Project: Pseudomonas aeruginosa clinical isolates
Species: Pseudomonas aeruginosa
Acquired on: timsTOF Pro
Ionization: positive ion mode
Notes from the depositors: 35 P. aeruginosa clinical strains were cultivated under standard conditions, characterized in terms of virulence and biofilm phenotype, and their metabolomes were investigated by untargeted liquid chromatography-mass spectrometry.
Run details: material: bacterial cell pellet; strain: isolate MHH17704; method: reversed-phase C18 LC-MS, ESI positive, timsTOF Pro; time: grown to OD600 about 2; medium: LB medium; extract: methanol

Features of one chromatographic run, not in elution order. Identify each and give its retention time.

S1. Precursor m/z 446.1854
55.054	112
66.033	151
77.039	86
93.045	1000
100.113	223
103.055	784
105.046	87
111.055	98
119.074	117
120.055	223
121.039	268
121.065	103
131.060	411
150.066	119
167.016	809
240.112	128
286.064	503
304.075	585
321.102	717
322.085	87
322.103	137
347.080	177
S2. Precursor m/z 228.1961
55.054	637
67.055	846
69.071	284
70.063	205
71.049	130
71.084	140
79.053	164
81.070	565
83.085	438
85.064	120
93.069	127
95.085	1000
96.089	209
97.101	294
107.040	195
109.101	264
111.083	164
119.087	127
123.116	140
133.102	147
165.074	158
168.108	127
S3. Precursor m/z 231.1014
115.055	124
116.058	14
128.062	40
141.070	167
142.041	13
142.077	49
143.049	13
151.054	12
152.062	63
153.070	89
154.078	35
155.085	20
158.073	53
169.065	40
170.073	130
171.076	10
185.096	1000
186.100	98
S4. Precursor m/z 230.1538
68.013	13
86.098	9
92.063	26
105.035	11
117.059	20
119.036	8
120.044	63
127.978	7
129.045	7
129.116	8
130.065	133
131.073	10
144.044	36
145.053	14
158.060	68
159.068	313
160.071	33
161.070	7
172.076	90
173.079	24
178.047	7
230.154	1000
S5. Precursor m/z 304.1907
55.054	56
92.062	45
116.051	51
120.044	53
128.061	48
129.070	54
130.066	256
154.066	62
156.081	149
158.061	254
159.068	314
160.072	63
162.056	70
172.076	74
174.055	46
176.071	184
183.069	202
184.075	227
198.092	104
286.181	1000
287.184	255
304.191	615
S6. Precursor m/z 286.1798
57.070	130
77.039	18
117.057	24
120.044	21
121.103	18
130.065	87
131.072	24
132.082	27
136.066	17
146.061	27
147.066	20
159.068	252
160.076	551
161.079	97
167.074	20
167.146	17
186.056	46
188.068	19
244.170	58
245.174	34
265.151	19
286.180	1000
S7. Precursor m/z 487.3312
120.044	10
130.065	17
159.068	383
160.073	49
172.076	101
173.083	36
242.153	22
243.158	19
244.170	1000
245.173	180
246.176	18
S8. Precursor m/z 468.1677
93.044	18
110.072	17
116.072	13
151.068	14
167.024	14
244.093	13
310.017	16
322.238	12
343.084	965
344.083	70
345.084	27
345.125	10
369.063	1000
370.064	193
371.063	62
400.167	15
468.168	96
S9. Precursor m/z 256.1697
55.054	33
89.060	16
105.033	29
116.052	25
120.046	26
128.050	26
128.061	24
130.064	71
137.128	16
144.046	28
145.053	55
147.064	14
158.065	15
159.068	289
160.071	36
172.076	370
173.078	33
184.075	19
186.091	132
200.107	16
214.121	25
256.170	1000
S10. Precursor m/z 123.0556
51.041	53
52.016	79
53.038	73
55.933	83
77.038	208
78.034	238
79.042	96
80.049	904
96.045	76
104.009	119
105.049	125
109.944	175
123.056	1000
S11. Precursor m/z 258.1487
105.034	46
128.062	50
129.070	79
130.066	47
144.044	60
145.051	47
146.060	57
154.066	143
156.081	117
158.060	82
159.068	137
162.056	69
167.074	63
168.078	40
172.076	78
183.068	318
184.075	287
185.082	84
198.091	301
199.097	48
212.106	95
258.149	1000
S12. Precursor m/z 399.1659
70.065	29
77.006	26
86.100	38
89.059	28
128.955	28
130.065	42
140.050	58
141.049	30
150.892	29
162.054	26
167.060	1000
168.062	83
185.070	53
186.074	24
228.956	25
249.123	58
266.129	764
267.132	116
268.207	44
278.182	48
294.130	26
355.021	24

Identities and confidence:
S1 (446.1854): Ion C21H28N5O4S+, likely [M+H]+ of C21H27N5O4S; structure open. Class: Benzene and substituted derivatives. It comes off at 12.3 min.
Peak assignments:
- m/z 347.080 C15H15N4O4S+
- m/z 322.085 C14H16N3O4S+
- m/z 321.102 C14H17N4O3S+
- m/z 304.075 C14H14N3O3S+
- m/z 286.064 C14H12N3O2S+
- m/z 240.112 C6H18N5O3S+
- m/z 167.016 C8H7O2S+
- m/z 150.066 C7H8N3O+
- m/z 131.060 C8H7N2+
- m/z 121.065 C8H9O+
- m/z 121.039 C6H5N2O+
- m/z 120.055 C6H6N3+
- m/z 111.055 C5H7N2O+
- m/z 105.046 C6H5N2+
- m/z 103.055 C8H7+
- m/z 100.113 C6H14N+
- m/z 93.045 C5H5N2+
- m/z 77.039 C6H5+
- m/z 66.033 C4H4N+
- m/z 55.054 C4H7+
S2 (228.1961): The ion is C13H26NO2+. It comes off at 12.6 min.
Peak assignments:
- m/z 133.102 C10H13+
- m/z 109.101 C8H13+
- m/z 97.101 C7H13+
- m/z 95.085 C7H11+
- m/z 85.064 C5H9O+
- m/z 83.085 C6H11+
- m/z 81.070 C6H9+
- m/z 79.053 C6H7+
- m/z 71.049 C4H7O+
- m/z 67.055 C5H7+
- m/z 55.054 C4H7+
S3 (231.1014): Ion C14H15O3+, likely [M+H]+ of C14H14O3; structure open. Class: Naphthalenes. It comes off at 12.6 min.
Peak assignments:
- m/z 185.096 C13H13O+
- m/z 170.073 C12H10O+•
- m/z 169.065 C12H9O+
- m/z 153.070 C12H9+
- m/z 141.070 C11H9+
- m/z 115.055 C9H7+
S4 (230.1538): Ion C15H20NO+, likely [M+H]+ of C15H19NO; structure open. Class: Quinolines and derivatives. It comes off at 12.1 min.
Chance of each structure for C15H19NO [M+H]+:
- 2-hexyl-1H-quinolin-4-one, CCCCCCc1cc(=O)c2ccccc2[nH]1 (in silico) 0.19
- 2-(2,3-dimethylbutyl)quinoline-4-one, CC(C)C(C)Cc1cc(=O)c2ccccc2[nH]1 0.05
- 2-(4-methylpentan-2-yl)-1H-quinolin-4-one, CC(C)CC(C)c1cc(=O)c2ccccc2[nH]1 0.04
- something else 0.72
Peak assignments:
- m/z 230.154 precursor
- m/z 172.076 C11H10NO+
- m/z 159.068 C10H9NO+•
- m/z 158.060 C10H8NO+
- m/z 144.044 C9H6NO+
- m/z 130.065 C9H8N+
- m/z 120.044 C7H6NO+
- m/z 68.013 C3H2NO+
S5 (304.1907): The ion is C18H26NO3+. Class: Quinolines and derivatives. It comes off at 13.1 min.
Peak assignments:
- m/z 304.191 precursor
- m/z 286.181 C18H24NO2+
- m/z 176.071 C10H10NO2+
- m/z 174.055 C10H8NO2+
- m/z 172.076 C11H10NO+
- m/z 162.056 C9H8NO2+
- m/z 159.068 C10H9NO+•
- m/z 158.061 C10H8NO+
- m/z 156.081 C11H10N+
- m/z 154.066 C11H8N+
- m/z 130.066 C9H8N+
- m/z 129.070 C10H9+
- m/z 120.044 C7H6NO+
- m/z 116.051 C8H6N+
- m/z 55.054 C4H7+
S6 (286.1798): Ion C18H24NO2+, likely [M+H]+ of C18H23NO2; structure open. Class: Quinolines and derivatives. It comes off at 13.2 min.
Chance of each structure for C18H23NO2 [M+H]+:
- CCCCCCCC(=O)Cc1cc(=O)c2ccccc2[nH]1 (in silico) 0.09
- 3-methyl-2-octanoyl-1H-quinolin-4-one, CCCCCCCC(=O)c1[nH]c2ccccc2c(=O)c1C 0.04
- something else 0.87
Peak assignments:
- m/z 286.180 precursor
- m/z 244.170 C16H22NO+
- m/z 186.056 C11H8NO2+
- m/z 160.076 C10H10NO+
- m/z 159.068 C10H9NO+•
- m/z 146.061 C9H8NO+
- m/z 130.065 C9H8N+
- m/z 57.070 C4H9+
S7 (487.3312): The ion is C32H43N2O2+. Class: Quinolines and derivatives. It comes off at 13.1 min.
Peak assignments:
- m/z 244.170 C16H22NO+
- m/z 172.076 C11H10NO+
- m/z 159.068 C10H9NO+•
S8 (468.1677): The ion is C21H27N5NaO4S+. Class: Benzene and substituted derivatives. It comes off at 12.4 min.
Peak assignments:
- m/z 468.168 precursor
- m/z 369.063 C15H14N4NaO4S+
- m/z 343.084 C14H16N4NaO3S+
S9 (256.1697): The ion is C17H22NO+. Class: Quinolines and derivatives. It comes off at 12.9 min.
Peak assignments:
- m/z 256.170 precursor
- m/z 200.107 C13H14NO+
- m/z 186.091 C12H12NO+
- m/z 184.075 C12H10NO+
- m/z 172.076 C11H10NO+
- m/z 159.068 C10H9NO+•
- m/z 145.053 C9H7NO+•
- m/z 144.046 C9H6NO+
- m/z 128.050 C9H6N+
- m/z 105.033 C7H5O+
- m/z 55.054 C4H7+
S10 (123.0556): Nicotinamide, NC(=O)c1cccnc1 or a close isomer (C6H6N2O, [M+H]+). Class: Pyridines and derivatives. It comes off at 12.4 min.
Chance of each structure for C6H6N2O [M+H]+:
- Nicotinamide, NC(=O)c1cccnc1 0.47
- something else 0.53
Peak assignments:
- m/z 123.056 precursor
- m/z 96.045 C5H6NO+
- m/z 80.049 C5H6N+
- m/z 79.042 C5H5N+•
- m/z 78.034 C5H4N+
- m/z 53.038 C4H5+
S11 (258.1487): C16H20NO2+ fits the precursor and fragments; [M+H]+ of C16H19NO2. Structure not assigned. It comes off at 12.7 min.
Peak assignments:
- m/z 258.149 precursor
- m/z 212.106 C14H14NO+
- m/z 198.091 C13H12NO+
- m/z 184.075 C12H10NO+
- m/z 183.068 C12H9NO+•
- m/z 172.076 C11H10NO+
- m/z 167.074 C12H9N+•
- m/z 159.068 C10H9NO+•
- m/z 158.060 C10H8NO+
- m/z 156.081 C11H10N+
- m/z 154.066 C11H8N+
- m/z 146.060 C9H8NO+
- m/z 144.044 C9H6NO+
- m/z 130.066 C9H8N+
- m/z 129.070 C10H9+
- m/z 128.062 C10H8+•
- m/z 105.034 C7H5O+
S12 (399.1659): Ion C20H23N4O5+, likely [M+H]+ of C20H22N4O5; structure open. It comes off at 12.2 min.
Chance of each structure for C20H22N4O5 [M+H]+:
- CC(C)C(NC(=O)c1cc2c(cn1)[nH]c1ccccc12)C(=O)NC(CO)C(=O)O (in silico) 0.21
- something else 0.79
Peak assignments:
- m/z 266.129 C16H16N3O+
- m/z 249.123 C13H17N2O3+
- m/z 167.060 C11H7N2+
- m/z 140.050 C10H6N+
- m/z 130.065 C9H8N+
